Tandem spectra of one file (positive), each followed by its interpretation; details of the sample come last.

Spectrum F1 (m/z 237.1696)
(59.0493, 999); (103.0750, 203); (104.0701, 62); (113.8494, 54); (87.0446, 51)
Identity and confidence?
C11H25O5+; most likely C11H24O5 as [M+H]+. No structure assigned. Likely class: Organooxygen compounds. Eluted at 252 s.
Assigned peaks: 103.0750 C5H11O2+; 87.0446 C4H7O2+; 59.0493 C3H7O+

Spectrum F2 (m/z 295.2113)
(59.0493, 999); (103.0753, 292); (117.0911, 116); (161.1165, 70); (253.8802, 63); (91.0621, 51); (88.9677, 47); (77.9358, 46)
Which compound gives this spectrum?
C14H31O6+; most likely C14H30O6 as [M+H]+. No structure assigned. Eluted at 275 s.
Assigned peaks: 161.1165 C8H17O3+; 117.0911 C6H13O2+; 103.0753 C5H11O2+; 59.0493 C3H7O+
Ranked candidates for C14H30O6 [M+H]+: CC(O)COC(C)COC(C)COC(C)COCCO (in silico) 0.07; COCCOCCCOCCCOCCOCCOC (in silico) 0.04; something else 0.89

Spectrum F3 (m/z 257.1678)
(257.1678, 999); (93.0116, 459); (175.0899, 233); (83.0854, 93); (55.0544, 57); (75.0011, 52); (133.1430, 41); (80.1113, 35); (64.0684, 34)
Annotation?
C13H25N2OS+; most likely C13H24N2OS as [M+H]+. No structure assigned. Eluted at 308 s.
Assigned peaks: 257.1678 precursor; 175.0899 C7H15N2OS+ loss of C6H10; 83.0854 C6H11+; 55.0544 C4H7+

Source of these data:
Instrument: Q Exactive
Sample: run type: blank
Data set: BAAT knockout mouse metabolome
Accession: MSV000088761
